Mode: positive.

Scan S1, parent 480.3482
70-100%: 480.348 [C24H51NO6P+ (precursor)],184.075
30-70%: 165.092 [C10H13O2+],125.000 [C2H6O4P+],104.108 [C5H14NO+]
10-30%: 240.102,231.138 [C15H19O2+],205.123 [C13H17O2+],181.026 [C5H10O5P+],166.063 [C5H13NO3P+]
Annotation: Ion C24H51NO6P+, likely [M+H]+ of C24H50NO6P; structure open. Likely class: Glycerophospholipids. (p = 0.93). RT = 9.5 min

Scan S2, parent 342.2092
70-100%: 135.045 [C8H7O2+]
30-70%: 342.209 [C21H28NO3+ (precursor)],131.050 [C9H7O+]
10-30%: 229.122 [C15H17O2+ (C6H11NO lost)],161.060 [C10H9O2+ (C11H19NO lost)],138.091 [C8H12NO+],136.049,112.077 [C6H10NO+],103.057
0-10%: 199.111 [C14H15O+ (C7H13NO2 lost)]
Annotation: Formula C21H27NO3, ion [M+H]+. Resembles Pipernonaline (c1c(C=CCCCCC=CC(=O)N2CCCCC2)ccc2c1OCO2) but not peak for peak; possibly an isomer. Compound class: Benzodioxoles. RT = 9.5 min

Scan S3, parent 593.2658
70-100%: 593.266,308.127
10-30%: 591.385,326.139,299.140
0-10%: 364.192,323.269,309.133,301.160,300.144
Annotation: Ion formula C34H38N2NaO6+; adduct and structure open. Likely class: Benzodioxoles. This ion alone may not settle the call. (p = 0.96). RT = 9.5 min

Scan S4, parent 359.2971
70-100%: 149.133 [C11H17+],135.118 [C10H15+],121.102 [C9H13+]
30-70%: 359.296 [C24H39O2+ (precursor)],195.139 [C12H19O2+ (C12H20 lost)],163.149 [C12H19+ (C12H20O2 lost)],147.118 [C11H15+],109.102 [C8H13+],107.087 [C8H11+],95.087 [C7H11+]
Annotation: Ion formula C24H39O2+; adduct and structure open. Likely class: Steroids and steroid derivatives. (p = 1.00). RT = 9.9 min

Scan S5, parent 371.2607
70-100%: 371.260 [C24H35O3+ (precursor)]
10-30%: 235.170 [C15H23O2+ (C9H12O lost)],157.102 [C12H13+]
0-10%: 353.249 [C24H33O2+ (H2O lost)],199.149 [C15H19+ (C9H16O3 lost)],173.132 [C13H17+ (C11H18O3 lost)],147.118 [C11H15+],135.118 [C10H15+],131.086 [C10H11+],107.050
Annotation: Level 3: C24H34O3 | [M+H]+ | CC(CCC(=O)O)C1CCC2C3=CC=C4CC(=O)CCC4(C)C3CCC21C or isomer. RT = 9.9 min

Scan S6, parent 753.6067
70-100%: 359.296 [C24H39O2+]
10-30%: 360.300,341.285 [C24H37O+],323.275 [C24H35+],149.133 [C11H17+]
0-10%: 263.202 [C17H27O2+],249.186 [C16H25O2+],209.155 [C13H21O2+],195.139 [C12H19O2+],163.148 [C12H19+]
Annotation: Ion formula C48H81O6+; adduct and structure open. Likely class: Steroids and steroid derivatives. (p = 1.00). RT = 9.9 min

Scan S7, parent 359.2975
70-100%: 149.133 [C11H17+],135.117 [C10H15+]
30-70%: 359.297 [C24H39O2+ (precursor)],195.139 [C12H19O2+ (C12H20 lost)],163.149 [C12H19+ (C12H20O2 lost)],135.045 [C8H7O2+],121.102 [C9H13+],109.102 [C8H13+],107.086 [C8H11+],95.086 [C7H11+]
Annotation: Ion formula C24H39O2+; adduct and structure open. Likely class: Steroids and steroid derivatives. (p = 1.00). RT = 9.9 min

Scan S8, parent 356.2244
70-100%: 135.045 [C8H7O2+]
10-30%: 149.132 [C11H17+],136.046,135.117 [C10H15+],131.049 [C9H7O+]
0-10%: 161.060 [C10H9O2+ (C12H21NO lost)],133.102 [C10H13+],121.103 [C9H13+],109.101 [C8H13+],103.055 [C8H7+]
Annotation: Ion formula C22H30NO3+; adduct and structure open. Likely class: Benzodioxoles. (p = 1.00). RT = 10.0 min

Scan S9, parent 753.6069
70-100%: 359.296 [C24H39O2+]
30-70%: 360.301
10-30%: 358.286,357.279 [C24H37O2+],341.286 [C24H37O+],249.186 [C16H25O2+],223.169 [C14H23O2+],205.162,163.149 [C12H19+],135.117 [C10H15+]
Annotation: Ion formula C48H81O6+; adduct and structure open. Likely class: Steroids and steroid derivatives. (p = 1.00). RT = 10.0 min

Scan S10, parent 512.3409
70-100%: 494.329 [C31H44NO4+ (H2O lost)]
30-70%: 341.286 [C24H37O+ (C7H9NO4 lost)],323.275 [C24H35+ (C7H11NO5 lost)],236.093 [C12H14NO4+]
10-30%: 495.332,177.128 [C12H17O+],163.149 [C12H19+],154.050 [C7H8NO3+],149.133 [C11H17+],135.117 [C10H15+]
Annotation: Ion formula C31H46NO5+; adduct and structure open. Likely class: Steroids and steroid derivatives. (p = 0.98). RT = 10.1 min

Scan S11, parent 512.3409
70-100%: 494.330 [C31H44NO4+ (H2O lost)]
30-70%: 495.332,341.286 [C24H37O+ (C7H9NO4 lost)],323.275 [C24H35+ (C7H11NO5 lost)],236.093 [C12H14NO4+],177.129 [C12H17O+],149.133 [C11H17+],135.118 [C10H15+]
10-30%: 163.149 [C12H19+],136.040 [C7H6NO2+]
Annotation: Ion formula C31H46NO5+; adduct and structure open. Likely class: Steroids and steroid derivatives. (p = 0.98). RT = 10.1 min

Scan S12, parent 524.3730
70-100%: 184.075
10-30%: 524.373 [C26H55NO7P+ (precursor)],507.278,492.319,489.275,341.304 [C21H41O3+ (C5H14NO4P lost)],185.078,166.082,159.119 [C12H15+],104.108 [C5H14NO+]
Annotation: LPC 18:0, C26H54NO7P, [M+H]+; lysophosphatidylcholine by its class-specific fragments. RT = 10.2 min

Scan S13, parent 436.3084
70-100%: 418.298 [C25H40NO4+ (H2O lost)],136.040 [C7H6NO2+]
30-70%: 400.286 [C25H38NO3+ (2 H2O lost)],154.050 [C7H8NO3+],152.035 [C7H6NO3+]
10-30%: 419.300,264.124 [C14H18NO4+ (C11H24O lost)],232.097 [C13H14NO3+],218.082 [C12H12NO3+],180.030 [C8H6NO4+]
Annotation: Ion formula C25H42NO5+; adduct and structure open. Likely class: Benzene and substituted derivatives. (p = 1.00). RT = 10.4 min

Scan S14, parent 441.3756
70-100%: 215.180 [C16H23+],203.180 [C15H23+],163.149 [C12H19+]
30-70%: 229.196 [C17H25+],175.150 [C13H19+],161.133 [C12H17+],147.118 [C11H15+],135.117 [C10H15+],121.102 [C9H13+],107.086 [C8H11+]
Annotation: [M+H]+ of Soyaspongenol C (C30H48O2); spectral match. CC1(C)C=CC2(C)CCC3(C)C(=CCC4C5(C)CCC(O)C(C)(CO)C5CCC43C)C2C1. Belongs to Lipids and lipid-like molecules > Prenol lipids. RT = 10.4 min

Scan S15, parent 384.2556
70-100%: 135.045 [C8H7O2+]
10-30%: 384.255 [C24H34NO3+ (precursor)],161.061 [C10H9O2+],136.048,131.050 [C9H7O+]
0-10%: 283.172 [C19H23O2+ (C5H11NO lost)],187.077 [C12H11O2+ (C12H23NO lost)],175.075 [C11H11O2+],149.060 [C9H9O2+],145.065 [C10H9O+]
Annotation: [M+H]+, C24H33NO3, CC(C)CNC(=O)C=CC=CCCCCCCC=Cc1ccc2c(c1)OCO2, guineensine [level 2] Chain, branch and double-bond positions are not determined. Belongs to Organoheterocyclic compounds / Benzodioxoles. RT = 10.9 min

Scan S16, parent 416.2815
70-100%: 136.040 [C7H6NO2+]
30-70%: 180.029 [C8H6NO4+],154.050 [C7H8NO3+],152.034 [C7H6NO3+]
10-30%: 246.113 [C14H16NO3+ (C11H22O lost)],232.097 [C13H14NO3+ (C12H24O lost)],218.081 [C12H12NO3+ (C13H26O lost)],204.068 [C11H10NO3+],137.043,109.100 [C8H13+]
Annotation: Ion C25H38NO4+, likely [M+H]+ of C25H37NO4; structure open. Likely class: Benzene and substituted derivatives. (p = 0.91). RT = 11.7 min

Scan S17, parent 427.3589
70-100%: 165.091 [C10H13O2+]
30-70%: 166.093
10-30%: 219.138 [C14H19O2+],205.122 [C13H17O2+],163.112 [C11H15O+],149.097 [C10H13O+]
0-10%: 203.107 [C13H15O2+],177.090 [C11H13O2+],175.118,137.095 [C9H13O+]
Annotation: Ion formula C29H47O2+; adduct and structure open. Likely class: Prenol lipids. (p = 0.94). RT = 12.1 min.
Structure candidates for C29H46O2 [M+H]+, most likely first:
  CC(C)=CCCC(C)=CCCC(C)CCCC1(C)CCc2c(C)c(O)c(C)c(C)c2O1, p=0.48
  other, p=0.52

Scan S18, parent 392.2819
70-100%: 136.040 [C7H6NO2+]
30-70%: 392.281 [C23H38NO4+ (precursor)]
10-30%: 374.269 [C23H36NO3+ (H2O lost)],154.050 [C7H8NO3+],137.044,108.045 [C6H6NO+]
0-10%: 375.274,348.291 [C22H38NO2+ (CO2 lost)],138.053,110.061 [C6H8NO+]
Annotation: Ion formula C23H38NO4+; adduct and structure open. Likely class: Benzene and substituted derivatives. (p = 1.00). RT = 12.2 min

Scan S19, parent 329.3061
70-100%: 149.133 [C11H17+ (C9H24O3 lost)],135.117 [C10H15+ (C10H26O3 lost)]
30-70%: 327.233,265.254 [C18H33O+ (C2H8O2 lost)],247.243 [C18H31+ (C2H10O3 lost)],139.111 [C9H15O+ (C11H26O2 lost)],121.101 [C9H13+],107.084 [C8H11+]
10-30%: 163.149 [C12H19+ (C8H22O3 lost)],153.129 [C10H17O+ (C10H24O2 lost)]
Annotation: Ion C20H41O3+, likely [M+H]+ of C20H40O3; structure open. Likely class: Fatty Acyls. (p = 0.93). RT = 12.4 min.
Structure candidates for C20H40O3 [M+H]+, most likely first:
  ethyl 18-hydroxyoctadecanoate, CCOC(=O)CCCCCCCCCCCCCCCCCO, p=0.08
  ethyl 12-hydroxyoctadecanoate, CCCCCCC(O)CCCCCCCCCCC(=O)OCC, p=0.06
  ethyl 10-hydroxyoctadecanoate, CCCCCCCCC(O)CCCCCCCCC(=O)OCC, p=0.04
  other, p=0.82

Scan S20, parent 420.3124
70-100%: 136.040 [C7H6NO2+]
30-70%: 420.313 [C25H42NO4+ (precursor)]
10-30%: 402.300 [C25H40NO3+ (H2O lost)],154.051 [C7H8NO3+],108.045 [C6H6NO+]
0-10%: 403.306,234.111 [C13H16NO3+ (C12H26O lost)],220.096 [C12H14NO3+],137.042,109.100 [C8H13+]
Annotation: Ion formula C25H42NO4+; adduct and structure open. Likely class: Benzene and substituted derivatives. (p = 1.00). RT = 13.0 min

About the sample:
Organisms in the study include: Homo sapiens, Rattus norvegicus
MS platform: maXis
Preparation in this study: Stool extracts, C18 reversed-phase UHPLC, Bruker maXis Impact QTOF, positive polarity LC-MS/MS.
Sample: material: stool; method: C18 RP-UHPLC, positive mode, Bruker maXis Impact
Study: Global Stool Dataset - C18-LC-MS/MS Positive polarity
